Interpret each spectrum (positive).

spec = Spectrum(spectrum="F1", precursor_charge="1+", precursor_mz=195.1379, peak_list=[(195.138, 44, "C12H19O2+ precursor"), (177.127, 24, "C12H17O+"), (177.091, 12), (159.117, 26, "C12H15+"), (153.127, 15, "C10H17O+"), (153.091, 42, "C9H13O2+"), (149.132, 19, "C11H17+"), (149.096, 18, "C10H13O+"), (137.096, 100), (137.060, 17, "C8H9O2+"), (135.117, 38, "C10H15+"), (135.080, 26, "C9H11O+"), (133.086, 15), (131.974, 15), (123.080, 13), (121.101, 48), (119.086, 26, "C9H11+"), (113.964, 19), (111.081, 39, "C7H11O+"), (109.101, 29, "C8H13+"), (109.065, 19, "C7H9O+"), (107.086, 33, "C8H11+"), (97.065, 14, "C6H9O+"), (95.086, 24, "C7H11+"), (93.070, 25, "C7H9+"), (89.060, 66), (83.086, 19, "C6H11+"), (69.071, 16, "C5H9+")])
Call: The ion is C12H19O2+. tR 13.5 min.

spec = Spectrum(spectrum="F2", precursor_charge="1+", precursor_mz=211.1331, peak_list=[(211.131, 27, "C12H19O3+ precursor"), (193.123, 39, "C12H17O2+"), (175.112, 21, "C12H15O+"), (165.128, 22, "C11H17O+"), (153.091, 33, "C9H13O2+"), (151.112, 100, "C10H15O+"), (147.117, 27, "C11H15+"), (137.096, 19), (135.081, 20, "C9H11O+"), (133.102, 22), (125.097, 19, "C8H13O+"), (123.117, 32, "C9H15+"), (123.081, 50), (119.086, 19, "C9H11+"), (115.076, 20, "C6H11O2+"), (111.081, 50, "C7H11O+"), (109.102, 41, "C8H13+"), (109.065, 43, "C7H9O+"), (107.086, 40, "C8H11+"), (98.985, 25), (97.065, 22, "C6H9O+"), (95.086, 34, "C7H11+"), (93.071, 23, "C7H9+"), (91.055, 27, "C7H7+"), (83.086, 22, "C6H11+"), (83.050, 19, "C5H7O+"), (81.071, 25, "C6H9+"), (69.071, 21, "C5H9+")])
Call: C12H19O3+; most likely C12H18O3 as [M+H]+. No structure assigned. tR 13.3 min.

spec = Spectrum(spectrum="F3", precursor_charge="1+", precursor_mz=169.0858, peak_list=[(169.086, 17, "C9H13O3+ precursor"), (153.091, 12), (152.107, 8), (151.112, 5), (151.075, 6, "C9H11O2+"), (135.080, 32), (127.075, 11, "C7H11O2+"), (125.096, 25, "C8H13O+"), (124.112, 6), (123.117, 12), (123.081, 56), (113.060, 6, "C6H9O2+"), (111.081, 11, "C7H11O+"), (111.044, 21, "C6H7O2+"), (110.068, 6), (109.101, 11), (109.065, 100, "C7H9O+"), (107.086, 33, "C8H11+"), (99.081, 7, "C6H11O+"), (97.102, 13, "C7H13+"), (95.086, 12, "C7H11+"), (93.070, 29, "C7H9+"), (83.086, 12, "C6H11+"), (81.070, 50, "C6H9+"), (79.055, 22, "C6H7+"), (69.071, 5, "C5H9+"), (67.055, 12, "C5H7+"), (55.055, 9, "C4H7+")])
Call: The ion is C9H13O3+. tR 13.5 min.

spec = Spectrum(spectrum="F4", precursor_charge="1+", precursor_mz=179.1066, peak_list=[(179.107, 85, "C11H15O2+ precursor"), (162.127, 19), (161.132, 5), (161.096, 22, "C11H13O+"), (151.112, 5, "C10H15O+"), (138.100, 7), (138.091, 7), (137.096, 100), (137.060, 5, "C8H9O2+"), (136.088, 11), (133.101, 16), (131.974, 4), (123.117, 6, "C9H15+"), (123.081, 8), (121.101, 29), (121.065, 12, "C8H9O+"), (119.086, 12, "C9H11+"), (113.964, 5), (109.102, 13, "C8H13+"), (109.065, 6, "C7H9O+"), (107.086, 5, "C8H11+"), (105.070, 7, "C8H9+"), (95.086, 17, "C7H11+"), (93.070, 8, "C7H9+"), (91.055, 5, "C7H7+"), (81.071, 6, "C6H9+"), (69.034, 3), (67.055, 3)])
Call: The ion is C11H15O2+. Class: Organooxygen compounds. tR 13.4 min.

spec = Spectrum(spectrum="F5", precursor_charge="1+", precursor_mz=209.1172, peak_list=[(209.117, 87, "C12H17O3+ precursor"), (191.143, 62), (191.107, 42, "C12H15O2+"), (173.132, 60), (167.107, 81, "C10H15O2+"), (163.112, 60, "C11H15O+"), (151.112, 35, "C10H15O+"), (151.075, 57, "C9H11O2+"), (149.132, 43), (149.096, 74, "C10H13O+"), (145.101, 30, "C11H13+"), (139.112, 46, "C9H15O+"), (135.117, 98, "C10H15+"), (135.080, 61, "C9H11O+"), (133.101, 30), (123.117, 32, "C9H15+"), (123.081, 72), (121.101, 89), (113.060, 46, "C6H9O2+"), (111.044, 30, "C6H7O2+"), (109.102, 49, "C8H13+"), (109.065, 61, "C7H9O+"), (107.086, 100, "C8H11+"), (95.086, 91, "C7H11+"), (93.070, 56, "C7H9+"), (81.071, 87, "C6H9+"), (69.071, 31, "C5H9+"), (67.055, 35, "C5H7+")])
Call: The ion is C12H17O3+. tR 13.4 min.

spec = Spectrum(spectrum="F6", precursor_charge="1+", precursor_mz=423.3840, peak_list=[(405.374, 50, "C27H49O2+"), (239.149, 59), (163.148, 19, "C12H19+"), (151.148, 36, "C11H19+"), (149.132, 16, "C11H17+"), (139.112, 16, "C9H15O+"), (137.132, 28, "C10H17+"), (137.096, 29), (135.117, 18, "C10H15+"), (133.086, 51), (123.117, 60, "C9H15+"), (123.081, 26), (121.101, 32), (111.117, 29, "C8H15+"), (111.081, 25, "C7H11O+"), (109.101, 100, "C8H13+"), (107.086, 22, "C8H11+"), (97.102, 38, "C7H13+"), (97.065, 17, "C6H9O+"), (95.086, 66, "C7H11+"), (89.060, 85), (83.086, 47, "C6H11+"), (81.071, 30, "C6H9+"), (71.086, 16, "C5H11+"), (69.071, 67, "C5H9+"), (67.055, 14, "C5H7+"), (57.071, 24, "C4H9+"), (55.055, 16, "C4H7+")])
Call: C27H51O3+; most likely C27H50O3 as [M+H]+. No structure assigned. tR 13.3 min.

spec = Spectrum(spectrum="F7", precursor_charge="1+", precursor_mz=155.1066, peak_list=[(155.106, 8, "C9H15O2+ precursor"), (137.096, 11), (137.060, 3), (123.081, 3), (113.964, 3), (113.096, 5, "C7H13O+"), (113.060, 6, "C6H9O2+"), (111.081, 8, "C7H11O+"), (110.105, 4), (109.101, 51, "C8H13+"), (109.065, 12, "C7H9O+"), (107.086, 4), (99.044, 3), (97.065, 17, "C6H9O+"), (95.086, 27, "C7H11+"), (95.050, 6, "C6H7O+"), (93.070, 5, "C7H9+"), (91.055, 4, "C7H7+"), (85.065, 5, "C5H9O+"), (83.086, 10, "C6H11+"), (81.071, 20, "C6H9+"), (71.050, 4, "C4H7O+"), (69.071, 6, "C5H9+"), (68.058, 4), (67.055, 100, "C5H7+"), (59.050, 6, "C3H7O+"), (57.034, 4, "C3H5O+"), (55.055, 15, "C4H7+")])
Call: The ion is C9H15O2+. tR 13.3 min.

spec = Spectrum(spectrum="F8", precursor_charge="1+", precursor_mz=209.1535, peak_list=[(209.153, 100, "C13H21O2+ precursor"), (191.143, 36, "C13H19O+"), (191.107, 26), (173.132, 35, "C13H17+"), (167.107, 51, "C10H15O2+"), (163.112, 31, "C11H15O+"), (151.112, 22, "C10H15O+"), (151.075, 36, "C9H11O2+"), (149.132, 27, "C11H17+"), (149.096, 42, "C10H13O+"), (145.101, 19, "C11H13+"), (139.112, 29, "C9H15O+"), (135.117, 48, "C10H15+"), (135.080, 31, "C9H11O+"), (133.101, 21), (131.086, 20, "C10H11+"), (123.117, 21, "C9H15+"), (123.081, 39), (121.101, 59), (113.060, 27, "C6H9O2+"), (109.101, 27, "C8H13+"), (109.065, 35, "C7H9O+"), (107.086, 67, "C8H11+"), (95.086, 63, "C7H11+"), (93.070, 34, "C7H9+"), (83.086, 22, "C6H11+"), (81.071, 64, "C6H9+"), (67.055, 29, "C5H7+")])
Call: The ion is C13H21O2+. tR 13.4 min.

spec = Spectrum(spectrum="F9", precursor_charge="1+", precursor_mz=337.2736, peak_list=[(337.272, 26, "C21H37O3+ precursor"), (321.315, 37), (303.304, 31), (149.132, 33, "C11H17+"), (137.096, 25), (135.117, 41, "C10H15+"), (125.096, 29, "C8H13O+"), (123.117, 47, "C9H15+"), (123.081, 62), (121.101, 55), (114.092, 26), (111.117, 46, "C8H15+"), (111.081, 35, "C7H11O+"), (109.101, 97, "C8H13+"), (107.086, 36, "C8H11+"), (99.044, 19, "C5H7O2+"), (97.102, 76, "C7H13+"), (97.065, 43, "C6H9O+"), (95.086, 85, "C7H11+"), (93.070, 27, "C7H9+"), (85.102, 20, "C6H13+"), (83.086, 88, "C6H11+"), (81.071, 56, "C6H9+"), (71.086, 40, "C5H11+"), (69.071, 100, "C5H9+"), (67.055, 27, "C5H7+"), (57.071, 54, "C4H9+"), (55.055, 36, "C4H7+")])
Call: The ion is C21H37O3+. tR 13.4 min.

spec = Spectrum(spectrum="F10", precursor_charge="1+", precursor_mz=663.4542, peak_list=[(663.454, 12, "C42H64O4P+ precursor"), (608.393, 9), (607.390, 38, "C38H56O4P+"), (552.332, 11), (551.328, 51, "C34H48O4P+"), (496.269, 17), (495.266, 100, "C30H40O4P+"), (440.206, 8), (439.203, 64, "C26H32O4P+"), (384.144, 4), (383.140, 35, "C22H24O4P+"), (327.077, 16, "C18H16O4P+"), (57.071, 11)])
Call: C42H63O4P, seen as [M+H]+. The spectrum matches Tris(2,4-di-tert-butylphenyl)phosphate, C(C)(C)(C)c1ccc(OP(=O)(Oc2ccc(C(C)(C)C)cc2C(C)(C)C)Oc2ccc(C(C)(C)C)cc2C(C)(C)C)c(C(C)(C)C)c1 (MSI level 2). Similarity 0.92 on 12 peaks. tR 13.3 min.

spec = Spectrum(spectrum="F11", precursor_charge="1+", precursor_mz=235.1328, peak_list=[(235.132, 100, "C14H19O3+ precursor"), (217.159, 21), (217.123, 23, "C14H17O2+"), (193.122, 35, "C12H17O2+"), (177.127, 51, "C12H17O+"), (177.091, 32, "C11H13O2+"), (175.148, 16), (175.112, 53, "C12H15O+"), (161.132, 17, "C12H17+"), (161.096, 17, "C11H13O+"), (159.117, 33, "C12H15+"), (151.111, 18, "C10H15O+"), (147.117, 28, "C11H15+"), (137.096, 27), (135.080, 28, "C9H11O+"), (133.101, 38), (123.117, 25, "C9H15+"), (123.081, 61), (121.101, 31), (119.086, 41, "C9H11+"), (113.060, 45, "C6H9O2+"), (109.101, 37, "C8H13+"), (109.065, 19, "C7H9O+"), (107.086, 44, "C8H11+"), (95.086, 30, "C7H11+"), (83.086, 20, "C6H11+"), (81.070, 17, "C6H9+"), (57.071, 26, "C4H9+")])
Call: The ion is C14H19O3+. tR 13.4 min.

spec = Spectrum(spectrum="F12", precursor_charge="1+", precursor_mz=237.1484, peak_list=[(237.148, 30, "C14H21O3+ precursor"), (219.174, 21), (219.138, 14, "C14H19O2+"), (196.005, 21), (191.000, 17), (179.142, 21, "C12H19O+"), (179.106, 100, "C11H15O2+"), (177.127, 31, "C12H17O+"), (172.990, 30), (161.132, 19, "C12H17+"), (161.096, 14, "C11H13O+"), (159.117, 30, "C12H15+"), (137.096, 72), (135.117, 18, "C10H15+"), (125.096, 16, "C8H13O+"), (123.117, 14, "C9H15+"), (123.081, 40), (121.101, 36), (119.086, 20, "C9H11+"), (113.060, 16, "C6H9O2+"), (111.081, 18, "C7H11O+"), (109.101, 40, "C8H13+"), (109.065, 18, "C7H9O+"), (107.086, 30, "C8H11+"), (97.065, 14, "C6H9O+"), (95.086, 31, "C7H11+"), (83.086, 18, "C6H11+"), (69.071, 22, "C5H9+")])
Call: C14H21O3+; most likely C14H20O3 as [M+H]+. No structure assigned. tR 13.4 min.
Ranked candidates for C14H20O3 [M+H]+: CC(=O)C=C(C)C12OOC(C=C1C)CC2(C)C 0.14 | something else 0.86

spec = Spectrum(spectrum="F13", precursor_charge="1+", precursor_mz=153.0911, peak_list=[(153.091, 49, "C9H13O2+ precursor"), (135.117, 7), (135.080, 30, "C9H11O+"), (125.096, 19, "C8H13O+"), (117.070, 6, "C9H9+"), (113.060, 4), (112.084, 6), (111.081, 100, "C7H11O+"), (111.045, 4, "C6H7O2+"), (109.102, 6, "C8H13+"), (109.065, 17, "C7H9O+"), (107.086, 37, "C8H11+"), (97.102, 4), (97.065, 6, "C6H9O+"), (95.086, 8, "C7H11+"), (95.050, 21, "C6H7O+"), (93.070, 47, "C7H9+"), (91.055, 9, "C7H7+"), (83.086, 6, "C6H11+"), (83.050, 5, "C5H7O+"), (81.071, 11, "C6H9+"), (79.055, 23, "C6H7+"), (69.071, 6, "C5H9+"), (69.034, 4), (67.055, 10, "C5H7+"), (57.034, 5, "C3H5O+"), (55.055, 7, "C4H7+"), (55.019, 4)])
Call: The ion is C9H13O2+. tR 13.4 min.

spec = Spectrum(spectrum="F14", precursor_charge="1+", precursor_mz=172.1333, peak_list=[(172.133, 3, "C9H18NO2+ precursor"), (155.106, 10, "C9H15O2+"), (145.101, 3), (137.096, 5), (131.085, 6), (130.159, 2), (125.096, 3), (119.086, 7, "C9H11+"), (113.060, 5, "C6H9O2+"), (111.081, 9, "C7H11O+"), (110.105, 7), (109.101, 100, "C8H13+"), (107.086, 2), (95.086, 8, "C7H11+"), (93.070, 5, "C7H9+"), (91.055, 4), (89.071, 4), (85.065, 4, "C5H9O+"), (83.086, 9, "C6H11+"), (81.071, 7, "C6H9+"), (72.045, 3), (71.050, 4), (69.071, 4), (68.058, 2), (67.055, 60, "C5H7+"), (59.050, 5, "C3H7O+"), (57.034, 3), (55.055, 7, "C4H7+")])
Call: The ion is C9H18NO2+. tR 13.4 min.

spec = Spectrum(spectrum="F15", precursor_charge="1+", precursor_mz=169.0860, peak_list=[(169.086, 17, "C9H13O3+ precursor"), (153.091, 10), (152.107, 9), (151.112, 5), (151.075, 5, "C9H11O2+"), (135.080, 32), (127.075, 11, "C7H11O2+"), (125.096, 23, "C8H13O+"), (124.112, 5), (123.117, 11), (123.081, 53), (113.060, 6, "C6H9O2+"), (111.081, 11, "C7H11O+"), (111.044, 21, "C6H7O2+"), (110.068, 6), (109.102, 12), (109.065, 100, "C7H9O+"), (107.086, 33, "C8H11+"), (99.081, 7, "C6H11O+"), (97.102, 13, "C7H13+"), (95.086, 11, "C7H11+"), (95.050, 5, "C6H7O+"), (93.070, 28, "C7H9+"), (83.086, 11, "C6H11+"), (81.071, 50, "C6H9+"), (79.055, 21, "C6H7+"), (67.055, 10, "C5H7+"), (55.055, 8, "C4H7+")])
Call: The ion is C9H13O3+. tR 13.3 min.

spec = Spectrum(spectrum="F16", precursor_charge="1+", precursor_mz=197.1172, peak_list=[(197.117, 18, "C11H17O3+ precursor"), (179.106, 25, "C11H15O2+"), (151.112, 15, "C10H15O+"), (139.112, 27, "C9H15O+"), (139.075, 74, "C8H11O2+"), (138.100, 18), (137.096, 100), (133.101, 13), (123.117, 19, "C9H15+"), (123.081, 72), (121.101, 43), (119.086, 21, "C9H11+"), (113.060, 35, "C6H9O2+"), (111.081, 17, "C7H11O+"), (109.101, 62, "C8H13+"), (109.065, 20, "C7H9O+"), (107.086, 17, "C8H11+"), (97.065, 44, "C6H9O+"), (95.086, 70, "C7H11+"), (93.070, 16, "C7H9+"), (91.055, 73, "C7H7+"), (85.065, 12, "C5H9O+"), (83.086, 18, "C6H11+"), (83.050, 12, "C5H7O+"), (81.071, 22, "C6H9+"), (69.071, 19, "C5H9+"), (67.055, 17, "C5H7+"), (57.071, 12, "C4H9+")])
Call: The ion is C11H17O3+. This ion alone may not settle the call. tR 13.4 min.

spec = Spectrum(spectrum="F17", precursor_charge="1+", precursor_mz=311.1854, peak_list=[(270.279, 94), (237.110, 24, "C13H17O4+"), (139.076, 25, "C8H11O2+"), (137.096, 46), (135.117, 24, "C10H15+"), (133.101, 22), (125.096, 38, "C8H13O+"), (123.117, 57, "C9H15+"), (123.081, 100), (121.101, 44), (113.060, 45, "C6H9O2+"), (111.081, 38, "C7H11O+"), (109.102, 100, "C8H13+"), (109.065, 28, "C7H9O+"), (107.086, 45, "C8H11+"), (101.060, 25, "C5H9O2+"), (99.045, 42, "C5H7O2+"), (97.102, 25, "C7H13+"), (97.065, 58, "C6H9O+"), (95.086, 77, "C7H11+"), (93.071, 27, "C7H9+"), (83.086, 54, "C6H11+"), (81.071, 40, "C6H9+"), (73.029, 34, "C3H5O2+"), (69.071, 68, "C5H9+"), (67.055, 34, "C5H7+"), (57.071, 24, "C4H9+"), (55.055, 27, "C4H7+")])
Call: The ion is C17H27O5+. This ion alone may not settle the call. tR 13.4 min.

spec = Spectrum(spectrum="F18", precursor_charge="1+", precursor_mz=251.1646, peak_list=[(251.165, 49, "C15H23O3+ precursor"), (233.154, 21, "C15H21O2+"), (193.123, 26, "C12H17O2+"), (193.084, 33), (191.143, 28), (175.112, 24), (167.107, 29, "C10H15O2+"), (163.112, 20, "C11H15O+"), (149.096, 23, "C10H13O+"), (147.117, 22, "C11H15+"), (145.101, 21, "C11H13+"), (137.096, 26), (133.102, 21), (125.060, 28, "C7H9O2+"), (123.117, 28, "C9H15+"), (123.081, 100), (121.102, 45), (119.086, 26, "C9H11+"), (113.060, 27, "C6H9O2+"), (111.045, 28, "C6H7O2+"), (109.102, 40, "C8H13+"), (109.065, 29, "C7H9O+"), (107.086, 32, "C8H11+"), (97.065, 27, "C6H9O+"), (95.086, 36, "C7H11+"), (83.086, 26, "C6H11+"), (69.071, 27, "C5H9+"), (59.050, 22)])
Call: Level 3: related to the [M+H]+ ion of Nootkatone, C=C(C)C1CCC2=CC(=O)CC(C)C2(C)C1, with +O2 (+31.9898 Da). That gives C15H22O3 ([M+H]+). Treat the relationship as a lead only. tR 13.3 min.

spec = Spectrum(spectrum="F19", precursor_charge="1+", precursor_mz=193.1222, peak_list=[(193.122, 100, "C12H17O2+ precursor"), (175.148, 30), (175.112, 56, "C12H15O+"), (165.127, 13, "C11H17O+"), (153.091, 11, "C9H13O2+"), (152.070, 24), (151.112, 93, "C10H15O+"), (151.075, 19, "C9H11O2+"), (147.117, 39, "C11H15+"), (137.096, 16), (135.117, 33, "C10H15+"), (135.080, 62, "C9H11O+"), (133.101, 48), (123.117, 39, "C9H15+"), (123.080, 42), (121.101, 20), (119.086, 35, "C9H11+"), (109.101, 54, "C8H13+"), (109.065, 28, "C7H9O+"), (107.086, 52, "C8H11+"), (105.070, 24, "C8H9+"), (95.086, 31, "C7H11+"), (95.050, 13, "C6H7O+"), (93.070, 31, "C7H9+"), (91.055, 11, "C7H7+"), (81.070, 24, "C6H9+"), (69.071, 13, "C5H9+"), (67.055, 11, "C5H7+")])
Call: The ion is C12H17O2+. tR 13.5 min.

spec = Spectrum(spectrum="F20", precursor_charge="1+", precursor_mz=170.1175, peak_list=[(170.117, 39, "C9H16NO2+ precursor"), (153.091, 45, "C9H13O2+"), (152.106, 23, "C9H14NO+"), (135.080, 97, "C9H11O+"), (125.096, 89, "C8H13O+"), (124.112, 16, "C8H14N+"), (123.080, 31), (117.070, 14, "C9H9+"), (113.060, 30, "C6H9O2+"), (111.081, 68, "C7H11O+"), (111.044, 18, "C6H7O2+"), (110.068, 17), (109.101, 20, "C8H13+"), (109.065, 64, "C7H9O+"), (107.086, 100, "C8H11+"), (97.102, 42, "C7H13+"), (95.086, 15, "C7H11+"), (93.070, 94, "C7H9+"), (91.055, 14, "C7H7+"), (89.071, 25), (83.086, 47, "C6H11+"), (81.070, 52, "C6H9+"), (79.055, 61, "C6H7+"), (72.045, 18, "C3H6NO+"), (69.071, 23, "C5H9+"), (67.055, 30, "C5H7+"), (57.034, 16, "C3H5O+"), (55.055, 43, "C4H7+")])
Call: The ion is C9H16NO2+. tR 13.5 min.

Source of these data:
Listed for the study as a whole: Synechococcus, environmental samples
MS platform: Q Exactive
Method: Pos mode, MS2
Dataset: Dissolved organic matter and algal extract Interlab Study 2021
